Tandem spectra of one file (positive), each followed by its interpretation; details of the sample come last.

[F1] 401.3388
81.0706/0.050 <C6H9+>
93.0705/0.021 <C7H9+>
95.0861/0.074 <C7H11+>
98.0606/0.026 <C5H8NO+>
109.1016/0.052 <C8H13+>
121.1016/0.025 <C9H13+>
242.1755/0.031 <C13H24NO3+>
267.2321/0.057 <C17H31O2+>
348.2901/0.112 <C22H38NO2+ (2 H2O + NH3 lost)>
365.3173/0.117 <C22H41N2O2+ (2 H2O lost)>
366.3007/0.220 <C22H40NO3+ (H2O + NH3 lost)>
383.3277/0.201 <C22H43N2O3+ (H2O lost)>
384.3114/0.084 <C22H42NO4+ (NH3 lost)>
401.3381/1.000 <C22H45N2O4+ precursor>
Which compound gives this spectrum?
C22H45N2O4+; most likely C22H44N2O4 as [M+H]+. No structure assigned. (p = 0.92). Retention time: 6.1 min.

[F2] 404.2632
109.1016/0.058 <C8H13+>
125.0964/0.076 <C8H13O+>
133.1014/0.076 <C10H13+>
151.1121/0.067 <C10H15O+>
153.0912/0.178 <C9H13O2+>
189.1120/0.067 <C9H17O4+>
287.2007/0.320 <C19H27O2+>
297.1852/0.085
305.2114/0.373 <C19H29O3+ (CH9NO4 lost)>
315.1958/0.283 <C20H27O3+ (H11NO4 lost)>
323.2220/0.113 <C19H31O4+ (CH7NO3 lost)>
333.2064/1.000 <C20H29O4+ (H9NO3 lost)>
351.2170/0.830 <C20H31O5+ (2 H2O + NH3 lost)>
369.2284/0.068 <C20H33O6+ (H2O + NH3 lost)>
Best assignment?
C20H38NO7+; most likely C20H34O7 as [M+NH4]+. No structure assigned. (p = 0.98). Retention time: 6.9 min.

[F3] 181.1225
79.0549/0.110 <C6H7+>
81.0706/0.122 <C6H9+>
83.0498/0.221 <C5H7O+ (C6H10O lost)>
91.0548/0.066 <C7H7+ (C4H10O2 lost)>
93.0705/0.222 <C7H9+ (C4H8O2 lost)>
107.0859/0.160 <C8H11+ (C3H6O2 lost)>
111.0809/0.344 <C7H11O+ (C4H6O lost)>
119.0859/0.084 <C9H11+ (C2H6O2 lost)>
121.1015/0.220 <C9H13+ (C2H4O2 lost)>
135.1170/0.292 <C10H15+ (CH2O2 lost)>
145.1014/0.134 <C11H13+ (2 H2O lost)>
153.1275/0.089 <C10H17O+ (CO lost)>
163.1118/0.330 <C11H15O+ (H2O lost)>
181.1224/1.000 <C11H17O2+ precursor>
Annotation?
Composition C11H17O2+; not identified further. Likely class: Benzofurans. (p = 1.00). Retention time: 6.3 min.

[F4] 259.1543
83.0497/0.100 <C5H7O+>
109.1016/0.148 <C8H13+>
111.0444/0.510 <C6H7O2+>
111.0808/0.124 <C7H11O+>
135.1170/0.179 <C10H15+>
145.1013/0.124 <C11H13+>
153.1275/0.399 <C10H17O+>
163.1118/0.598 <C11H15O+ (C2H8O4 lost)>
173.0962/0.137 <C12H13O+ (CH10O4 lost)>
181.1223/0.736 <C11H17O2+ (C2H6O3 lost)>
191.1067/0.787 <C12H15O2+ (CH8O3 lost)>
209.1173/0.255 <C12H17O3+ (CH6O2 lost)>
227.1278/1.000 <C12H19O4+ (CH4O lost)>
241.1433/0.100 <C13H21O4+ (H2O lost)>
What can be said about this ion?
C13H23O5+; most likely C13H22O5 as [M+H]+. No structure assigned. (p = 1.00). Retention time: 6.3 min.

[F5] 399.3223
81.0706/0.129 <C6H9+>
88.0763/0.071 <C4H10NO+>
95.0861/0.148 <C7H11+>
109.1017/0.081 <C8H13+>
121.1016/0.070 <C9H13+>
126.0917/0.047 <C7H12NO+>
135.1170/0.056 <C10H15+>
231.2109/0.093
259.2059/0.049
316.2638/0.200 <C21H34NO+ (CH9NO3 lost)>
334.2742/0.199 <C21H36NO2+ (CH7NO2 lost)>
363.3010/1.000 <C22H39N2O2+ (2 H2O lost)>
364.2848/0.059 <C22H38NO3+ (H2O + NH3 lost)>
381.3117/0.430 <C22H41N2O3+ (H2O lost)>
What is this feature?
C22H43N2O4+; most likely C22H42N2O4 as [M+H]+. No structure assigned. (p = 0.78). Retention time: 6.7 min.

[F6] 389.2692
81.0692/0.197 <C6H9+>
95.0846/0.209
121.0999/0.175
135.1171/0.206 <C10H15+>
145.1014/0.249 <C11H13+>
147.1170/0.180 <C11H15+>
157.1013/0.270 <C12H13+>
159.1170/0.240 <C12H15+>
163.1118/0.193 <C11H15O+>
335.2371/0.408 <C24H31O+ (3 H2O lost)>
343.2638/0.170
353.2478/1.000 <C24H33O2+ (2 H2O lost)>
371.1849/0.249
371.2585/0.459 <C24H35O3+ (H2O lost)>
Identity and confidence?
Level 3: C24H36O4 | [M+H]+ | CC(CCC(=O)O)C1CCC2C3C(=O)CC4CC(=O)CCC4(C)C3CCC12C or isomer Could also be CC(CCC(=O)O)C1CCC2C3CC(=O)C4CC(=O)CCC4(C)C3CCC12C. Retention time: 6.4 min.

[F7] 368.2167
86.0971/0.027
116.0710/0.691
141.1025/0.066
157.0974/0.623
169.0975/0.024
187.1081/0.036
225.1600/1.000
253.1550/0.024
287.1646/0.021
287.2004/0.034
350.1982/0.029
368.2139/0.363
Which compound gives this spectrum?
No annotation. Retention time: 6.1 min.

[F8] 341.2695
81.0706/0.222 <C6H9+>
83.0862/0.092 <C6H11+>
93.0705/0.150 <C7H9+>
95.0498/0.227 <C6H7O+>
95.0862/0.171 <C7H11+>
107.0860/0.129 <C8H11+>
109.0653/1.000 <C7H9O+>
109.1017/0.129 <C8H13+>
111.0809/0.092 <C7H11O+>
121.1016/0.213 <C9H13+>
123.1172/0.072 <C9H15+>
149.1326/0.102 <C11H17+>
305.2481/0.076 <C20H33O2+ (2 H2O lost)>
341.2714/0.074 <C20H37O4+ precursor>
Annotation?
Composition C20H37O4+; not identified further. (p = 1.00). Retention time: 7.1 min.

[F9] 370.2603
81.0707/0.127 <C6H9+>
95.0861/0.281 <C7H11+>
130.1229/0.750 <C7H16NO+>
182.1178/0.168 <C10H16NO2+>
184.1336/0.202 <C10H18NO2+>
216.1593/0.128 <C11H22NO3+>
278.2112/0.205 <C17H28NO2+ (C3H8O3 lost)>
296.2222/0.663 <C17H30NO3+ (C3H6O2 lost)>
300.1961/0.158 <C19H26NO2+ (CH10O3 lost)>
310.2377/0.511 <C18H32NO3+ (C2H4O2 lost)>
328.2484/0.202 <C18H34NO4+ (C2H2O lost)>
338.2328/0.660 <C19H32NO4+ (CH4O lost)>
352.2486/0.236 <C20H34NO4+ (H2O lost)>
370.2590/1.000 <C20H36NO5+ precursor>
Annotation?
Composition C20H36NO5+; not identified further. (p = 0.98). Retention time: 6.7 min.

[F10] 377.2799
84.0814/0.063 <C5H10N+>
86.0971/0.033 <C5H12N+>
93.0705/0.035 <C7H9+>
107.0860/0.035 <C8H11+>
121.1015/0.047 <C9H13+>
206.1906/0.191 <C14H24N+>
243.1746/0.042 <C17H23O+>
271.1696/0.043
290.2480/0.036 <C19H32NO+ (C3H5NO2 lost)>
333.2901/0.070 <C21H37N2O+ (CO2 lost)>
335.2695/0.053 <C20H35N2O2+ (C2H2O lost)>
342.2430/0.115 <C22H32NO2+ (H2O + NH3 lost)>
359.2695/0.296 <C22H35N2O2+ (H2O lost)>
377.2800/1.000 <C22H37N2O3+ precursor>
Best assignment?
C22H37N2O3+; most likely C22H36N2O3 as [M+H]+. No structure assigned. (p = 0.71). Retention time: 6.2 min.

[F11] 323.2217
79.0550/0.327 <C6H7+>
81.0706/0.477 <C6H9+>
93.0706/0.481 <C7H9+>
95.0862/0.472 <C7H11+>
107.0861/0.455 <C8H11+>
121.1017/0.602 <C9H13+>
125.0966/0.384 <C8H13O+>
149.0963/0.329 <C10H13O+>
193.1225/0.792 <C12H17O2+>
273.1853/0.909 <C18H25O2+ (CH6O2 lost)>
277.1803/0.464 <C17H25O3+ (C2H6O lost)>
291.1958/1.000 <C18H27O3+ (CH4O lost)>
305.2115/0.502 <C19H29O3+ (H2O lost)>
323.2221/0.429 <C19H31O4+ precursor>
Annotation?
Composition C19H31O4+; not identified further. (p = 1.00). Retention time: 7.0 min.

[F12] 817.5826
81.0705/0.042 <C6H9+>
133.1014/0.037
135.1170/0.037
145.1013/0.048 <C11H13+>
147.1170/0.058 <C11H15+>
159.1170/0.145 <C12H15+>
161.1326/0.082 <C12H17+>
173.1327/0.055 <C13H17+>
199.1484/0.041 <C15H19+>
213.1640/0.051 <C16H21+>
319.2422/0.056 <C24H31+>
337.2528/0.152 <C24H33O+>
355.2634/1.000 <C24H35O2+>
373.2740/0.461 <C24H37O3+>
Identity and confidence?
Composition C48H81O10+; not identified further. Likely class: Steroids and steroid derivatives. (p = 1.00). Retention time: 6.6 min.
Candidates for C24H40O5 [2M+H]+, with the chance of each: Muricholic acid, CC(CCC(=O)O)C1CCC2C3C(O)C(O)C4CC(O)CCC4(C)C3CCC12C, p=0.30; something else, p=0.70

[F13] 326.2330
86.0971/1.000 <C5H12N+>
93.0705/0.113 <C7H9+>
107.0860/0.076 <C8H11+>
128.1072/0.067
132.1021/0.791 <C6H14NO2+>
133.1013/0.143
135.1170/0.173
149.1327/0.126
159.1169/0.074 <C12H15+>
177.1275/0.168 <C12H17O+>
262.2166/0.125 <C17H28NO+ (CH2O2 + H2O lost)>
280.2271/0.075 <C17H30NO2+ (CH2O2 lost)>
308.2220/0.128 <C18H30NO3+ (H2O lost)>
326.2336/0.142 <C18H32NO4+ precursor>
Annotation?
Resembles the [M+H]+ spectrum of 3-hydroxylauroyl leucine (CCCCCCCCCC(O)CC(=O)NC(CC(C)C)C(=O)O, m/z 330.2639); the precursor differs by -H4. Ion C18H32NO4+, neutral C18H31NO4. Most simply four fewer hydrogens (two more double bonds or rings), position undetermined. The link is tentative. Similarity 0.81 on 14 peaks. Retention time: 6.6 min.

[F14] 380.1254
206.0841/0.040
263.0817/1.000 <C16H11N2O2+>
281.0923/0.505 <C16H13N2O3+ (C4H5NO2 lost)>
309.0872/0.779 <C17H13N2O4+ (C3H5NO lost)>
334.1183/0.037
362.1139/0.040 <C20H16N3O4+ (H2O lost)>
380.1252/0.479 <C20H18N3O5+ precursor>
What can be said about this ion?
C20H18N3O5+; most likely C20H17N3O5 as [M+H]+. No structure assigned. (p = 0.99). Retention time: 6.4 min.
Candidates for C20H17N3O5 [M+H]+, with the chance of each: CC(NC(=O)c1cc2c([nH]c3ccccc32)c(-c2ccc(CO)o2)n1)C(=O)O (in silico), p=0.20; something else, p=0.80

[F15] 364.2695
81.0705/0.085 <C6H9+>
95.0861/0.074 <C7H11+>
109.1016/0.071 <C8H13+>
121.1014/0.080 <C9H13+>
133.1013/0.063 <C10H13+>
147.1169/0.055 <C11H15+>
153.0911/0.065 <C9H13O2+>
167.1068/0.069 <C10H15O2+>
239.1795/0.048
257.1900/0.090
265.2162/0.073 <C17H29O2+ (CH9NO4 lost)>
275.2007/0.579 <C18H27O2+ (H11NO4 lost)>
293.2111/1.000 <C18H29O3+ (H9NO3 lost)>
311.2217/0.284 <C18H31O4+ (2 H2O + NH3 lost)>
Which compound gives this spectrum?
C18H38NO6+; most likely C18H34O6 as [M+NH4]+. No structure assigned. Likely class: Fatty Acyls. (p = 0.99). Retention time: 6.3 min.
Candidates for C18H34O6 [M+NH4]+, with the chance of each: Phloionic acid, O=C(O)CCCCCCCC(O)C(O)CCCCCCCC(=O)O, p=0.30; something else, p=0.70

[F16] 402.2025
86.0971/0.184 <C5H12N+>
116.0710/0.643 <C5H10NO2+>
120.0811/0.075 <C8H10N+>
146.0602/0.103 <C9H8NO+>
188.1434/0.029
231.1494/0.375 <C14H19N2O+>
259.1443/1.000 <C15H19N2O2+>
287.1392/0.197 <C16H19N2O3+>
402.2026/0.284 <C21H28N3O5+ precursor>
Identity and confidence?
C21H28N3O5+; most likely C21H27N3O5 as [M+H]+. No structure assigned. Likely class: Carboxylic acids and derivatives. (p = 0.91). Retention time: 6.3 min.

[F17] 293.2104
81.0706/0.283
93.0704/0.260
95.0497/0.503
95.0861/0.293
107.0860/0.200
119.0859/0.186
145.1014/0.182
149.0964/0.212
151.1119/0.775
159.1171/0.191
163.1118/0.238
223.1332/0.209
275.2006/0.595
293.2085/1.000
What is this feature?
Unassigned. Retention time: 6.6 min.

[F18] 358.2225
97.1017/0.215 <C7H13+>
99.0810/0.143 <C6H11O+>
107.0860/0.123 <C8H11+>
125.0964/0.252 <C8H13O+>
128.1073/0.502 <C7H14NO+>
142.1229/1.000 <C8H16NO+>
153.0912/0.161 <C9H13O2+>
170.1177/0.366 <C9H16NO2+>
188.1284/0.776 <C9H18NO3+>
196.1335/0.605 <C11H18NO2+>
276.1963/0.156 <C17H26NO2+ (CH6O4 lost)>
294.2067/0.780 <C17H28NO3+ (CH2O2 + H2O lost)>
322.2019/0.514 <C18H28NO4+ (2 H2O lost)>
340.2120/0.807 <C18H30NO5+ (H2O lost)>
Identity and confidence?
Composition C18H32NO6+; not identified further. (p = 0.99). Retention time: 6.5 min.

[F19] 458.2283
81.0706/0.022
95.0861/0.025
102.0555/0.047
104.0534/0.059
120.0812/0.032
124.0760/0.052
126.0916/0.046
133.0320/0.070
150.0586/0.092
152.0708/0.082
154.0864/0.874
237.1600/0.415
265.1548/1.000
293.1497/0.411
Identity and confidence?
No annotation. Retention time: 6.2 min.

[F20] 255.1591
95.0861/0.053 <C7H11+>
109.1017/0.159 <C8H13+>
125.0966/0.045 <C8H13O+>
135.0808/0.036
135.1171/0.033
137.0964/0.053 <C9H13O+>
139.0756/0.124 <C8H11O2+>
149.1328/0.110 <C11H17+>
151.1484/0.106 <C11H19+>
167.1434/0.103 <C11H19O+ (C3H4O3 lost)>
191.1434/0.053 <C13H19O+ (CH2O2 + H2O lost)>
195.1383/1.000 <C12H19O2+ (C2H4O2 lost)>
237.1481/0.040
255.1587/0.119 <C14H23O4+ precursor>
Best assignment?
Composition C14H23O4+; not identified further. (p = 0.99). Retention time: 7.0 min.

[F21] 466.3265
93.0705/0.033 <C7H9+>
95.0611/0.040 <C5H7N2+>
95.0861/0.037 <C7H11+>
110.0718/0.658 <C5H8N3+>
121.0651/0.043
125.0964/0.034
153.1028/0.054
156.0771/0.484 <C6H10N3O2+>
180.1020/0.033
189.1130/0.037
197.1176/0.035
430.2985/0.058
448.3112/0.129
466.3298/1.000 <C25H44N3O5+ precursor>
What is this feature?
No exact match. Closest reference: a known compound, CCCCCCCCCCCCCCCCCC(=O)NC(Cc1c[nH]cn1)C(=O)O ([M+H]+ 422.3377), shifted by +43.9898 (+CO2). That gives C25H43N3O5 ([M+H]+). The scaffold is a hypothesis. Retention time: 6.2 min.

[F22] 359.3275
81.0706/0.052 <C6H9+>
83.0862/0.028
86.0971/0.025
95.0861/0.078 <C7H11+>
98.0606/0.022
109.1016/0.049 <C8H13+>
123.1171/0.026
218.1176/0.020
246.1130/0.022
306.2791/0.050 <C20H36NO+ (2 H2O + NH3 lost)>
324.2899/1.000 <C20H38NO2+ (H2O + NH3 lost)>
341.3165/0.925 <C20H41N2O2+ (H2O lost)>
342.3004/0.074 <C20H40NO3+ (NH3 lost)>
359.3271/0.720 <C20H43N2O3+ precursor>
What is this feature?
C20H43N2O3+; most likely C20H42N2O3 as [M+H]+. No structure assigned. (p = 0.89). Retention time: 6.8 min.
Candidates for C20H42N2O3 [M+H]+, with the chance of each: NCCCCNC(=O)CCCCCCCCC(O)CCCCCCO (in silico), p=0.08; NCCCCNC(=O)CCCCCCCC(O)CCCCCCCO (in silico), p=0.07; something else, p=0.85

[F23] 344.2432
99.0810/0.095 <C6H11O+>
125.0964/0.047 <C8H13O+>
138.0915/0.083 <C8H12NO+>
143.1068/0.036
172.1333/0.038
174.1491/0.050 <C9H20NO2+>
182.1542/0.240 <C11H20NO+>
194.1542/0.066 <C12H20NO+>
203.1279/0.033
228.1596/0.107 <C12H22NO3+>
264.2324/0.044 <C17H30NO+ (CH4O4 lost)>
280.2273/0.065 <C17H30NO2+ (CH2O2 + H2O lost)>
326.2329/1.000 <C18H32NO4+ (H2O lost)>
344.2442/0.307 <C18H34NO5+ precursor>
What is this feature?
C18H34NO5+; most likely C18H33NO5 as [M+H]+. No structure assigned. (p = 0.83). Retention time: 6.3 min.

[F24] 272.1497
83.0863/0.126 <C6H11+>
88.0399/0.216 <C3H6NO2+>
97.1017/0.429 <C7H13+>
105.0704/0.142 <C8H9+>
107.0860/0.197 <C8H11+>
124.0398/0.317 <C6H6NO2+>
125.0964/0.588 <C8H13O+>
135.0806/0.123 <C9H11O+>
153.0916/0.094 <C9H13O2+>
178.1227/0.188 <C11H16NO+ (C2H6O4 lost)>
203.1281/0.214 <C10H19O4+ (C3H3NO lost)>
222.1128/1.000 <C12H16NO3+ (CH6O2 lost)>
240.1232/0.332 <C12H18NO4+ (CH4O lost)>
254.1394/0.290 <C13H20NO4+ (H2O lost)>
What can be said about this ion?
Composition C13H22NO5+; not identified further. (p = 0.95). Retention time: 6.4 min.

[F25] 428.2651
125.0965/0.092 <C8H13O+>
163.1120/0.100 <C11H15O+>
170.1178/0.261 <C9H16NO2+>
184.1336/0.095 <C10H18NO2+>
191.1068/0.096 <C12H15O2+>
198.1490/0.133 <C11H20NO2+>
227.1281/0.141 <C12H19O4+>
240.1598/0.164 <C13H22NO3+>
350.2331/0.110 <C20H32NO4+ (C2H6O3 lost)>
368.2438/0.166 <C20H34NO5+ (C2H4O2 lost)>
378.2283/0.163 <C21H32NO5+ (CH6O2 lost)>
396.2385/0.257 <C21H34NO6+ (CH4O lost)>
410.2536/0.483 <C22H36NO6+ (H2O lost)>
428.2653/1.000 <C22H38NO7+ precursor>
What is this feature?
Composition C22H38NO7+; not identified further. (p = 0.96). Retention time: 7.0 min.

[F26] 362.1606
81.0706/0.041 <C6H9+>
93.0705/0.032
95.0860/0.037
121.1015/0.046 <C9H13+>
151.1119/0.114 <C10H15O+>
211.0756/0.280 <C14H11O2+>
211.1328/0.123 <C12H19O3+>
249.1850/0.072
253.0861/0.594 <C16H13O3+>
285.1124/1.000 <C17H17O4+ (C2H7NO2 lost)>
295.0966/0.121 <C18H15O4+ (CH9NO2 lost)>
327.1230/0.601 <C19H19O5+ (H2O + NH3 lost)>
345.2105/0.041
345.2621/0.083
What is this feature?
C19H24NO6+; most likely C19H20O6 as [M+NH4]+. No structure assigned. (p = 0.92). Retention time: 6.7 min.

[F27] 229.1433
81.0705/0.054 <C6H9+>
91.0547/0.162 <C7H7+>
105.0703/0.100 <C8H9+>
107.0859/0.093 <C8H11+>
109.1015/0.166 <C8H13+>
133.1013/0.955 <C10H13+ (C2H8O4 lost)>
143.0856/0.057 <C11H11+ (CH10O4 lost)>
147.1169/0.054 <C11H15+ (CH6O4 lost)>
151.1118/0.488 <C10H15O+ (C2H6O3 lost)>
161.0961/0.233 <C11H13O+ (CH8O3 lost)>
179.1067/0.250 <C11H15O2+ (CH6O2 lost)>
197.1172/0.101 <C11H17O3+ (CH4O lost)>
215.1278/1.000 <C11H19O4+ (CH2 lost)>
229.1429/0.068 <C12H21O4+ precursor>
Which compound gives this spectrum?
Composition C12H21O4+; not identified further. (p = 1.00). Retention time: 6.5 min.

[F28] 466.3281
81.0705/0.012 <C6H9+>
83.0610/0.037 <C4H7N2+>
93.0453/0.021 <C5H5N2+>
95.0609/0.071 <C5H7N2+>
95.0861/0.012 <C7H11+>
110.0717/0.488 <C5H8N3+>
112.0873/0.044
140.0707/0.019
156.0769/0.200 <C6H10N3O2+>
395.2945/0.015
420.3223/0.192 <C24H42N3O3+ (CH2O2 lost)>
421.3064/0.016
422.3376/0.029
466.3281/1.000 <C25H44N3O5+ precursor>
Annotation?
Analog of FA 18:1 amide of histidine; mass difference +46.0055, +CH2O2. Formula C25H43N3O5, [M+H]+. The scaffold is a hypothesis. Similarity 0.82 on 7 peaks. Retention time: 6.6 min.

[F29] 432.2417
100.0221/0.112 <C4H6NS+>
118.0866/0.073 <C5H12NO2+>
125.0964/0.080 <C8H13O+>
146.0272/0.461 <C5H8NO2S+>
182.1000/0.095 <C10H16NS+>
201.0945/0.098 <C10H17O2S+>
216.1055/0.084 <C10H18NO2S+>
223.1331/0.099 <C13H19O3+>
228.1055/0.769 <C11H18NO2S+>
244.1366/0.150 <C12H22NO2S+>
293.2112/1.000 <C18H29O3+>
314.1419/0.073 <C15H24NO4S+>
396.2209/0.158 <C21H34NO4S+ (2 H2O lost)>
414.2312/0.436 <C21H36NO5S+ (H2O lost)>
What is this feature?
C21H38NO6S+; most likely C21H37NO6S as [M+H]+. No structure assigned. (p = 0.91). Retention time: 6.3 min.
Candidates for C21H37NO6S [M+H]+, with the chance of each: CCCCCC(O)C(C=CC(=O)CCCCCCCC(=O)O)SCC(N)C(=O)O (in silico), p=0.13; CCCCCC1OC1C(CC(=O)CCCCCCCC(=O)O)SCC(N)C(=O)O (in silico), p=0.07; something else, p=0.80

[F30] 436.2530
97.1017/0.331 <C7H13+>
107.0860/0.156 <C8H11+>
121.1015/0.205 <C9H13+>
125.0964/0.578 <C8H13O+>
149.0962/0.206 <C10H13O+>
167.1068/0.236 <C10H15O2+>
171.1017/0.186 <C9H15O3+>
185.1174/0.810 <C10H17O3+>
189.1123/1.000 <C9H17O4+>
195.1017/0.169 <C11H15O3+>
213.1123/0.469 <C11H17O4+>
355.2117/0.358 <C19H31O6+ (CH7NO3 lost)>
383.2065/0.162 <C20H31O7+ (2 H2O + NH3 lost)>
401.2172/0.469 <C20H33O8+ (H2O + NH3 lost)>
Best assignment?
C20H38NO9+; most likely C20H34O9 as [M+NH4]+. No structure assigned. (p = 0.96). Retention time: 6.3 min.

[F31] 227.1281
83.0498/0.272 <C5H7O+>
93.0705/0.160 <C7H9+>
107.0860/0.137 <C8H11+>
111.0445/0.611 <C6H7O2+>
111.0808/0.199 <C7H11O+>
121.1015/0.142 <C9H13+>
135.1170/0.375 <C10H15+ (C2H4O4 lost)>
145.1014/0.155 <C11H13+ (CH6O4 lost)>
153.1275/1.000 <C10H17O+ (C2H2O3 lost)>
163.1118/0.565 <C11H15O+ (CH2O2 + H2O lost)>
181.1224/0.662 <C11H17O2+ (CH2O2 lost)>
191.1068/0.316 <C12H15O2+ (2 H2O lost)>
209.1173/0.134 <C12H17O3+ (H2O lost)>
227.1279/0.421 <C12H19O4+ precursor>
Annotation?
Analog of 4-Oxododecanedioic acid (O=C(O)CCCCCCCC(=O)CCC(=O)O); mass difference -18.0106, -H2O. That gives C12H19O4+. The formula is firmer than the structure. Retention time: 6.3 min.

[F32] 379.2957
81.0705/0.107 <C6H9+>
95.0861/0.073 <C7H11+>
147.0805/0.097 <C10H11O+>
163.0753/0.069 <C10H11O2+>
175.0755/0.083 <C11H11O2+>
227.1796/0.072
245.1901/0.135 <C17H25O+>
255.1743/0.080
273.1851/0.115
290.2114/0.096 <C18H28NO2+ (C4H11NO lost)>
344.2586/0.479 <C22H34NO2+ (H2O + NH3 lost)>
361.2850/1.000 <C22H37N2O2+ (H2O lost)>
362.2691/0.110 <C22H36NO3+ (NH3 lost)>
379.2947/0.825 <C22H39N2O3+ precursor>
Best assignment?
Composition C22H39N2O3+; not identified further. (p = 0.99). Retention time: 6.8 min.

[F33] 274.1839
81.0706/0.393 <C6H9+>
91.0548/0.049 <C7H7+>
93.0705/0.054 <C7H9+>
95.0861/0.406 <C7H11+>
105.0704/0.093 <C8H9+>
119.0859/0.171 <C9H11+>
121.1016/0.064 <C9H13+>
133.1014/0.107 <C10H13+>
135.1170/0.168 <C10H15+>
137.1327/1.000 <C10H17+>
161.1326/0.586 <C12H17+>
179.1432/0.448 <C12H19O+ (C2H9NOS lost)>
197.1538/0.052 <C12H21O2+ (C2H7NS lost)>
257.1571/0.208 <C14H25O2S+ (NH3 lost)>
Which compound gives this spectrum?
Composition C14H28NO2S+; not identified further. (p = 0.96). Retention time: 6.7 min.

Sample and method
Organism or sample type: Mus musculus
Instrument: Q Exactive
Preparation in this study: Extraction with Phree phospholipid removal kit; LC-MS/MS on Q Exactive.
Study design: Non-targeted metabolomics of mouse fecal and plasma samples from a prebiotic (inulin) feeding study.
Extract: Phree phospholipid removal kit
Treatment: inulin prebiotic
Material: feces
Project: Plasma and Fecal Samples
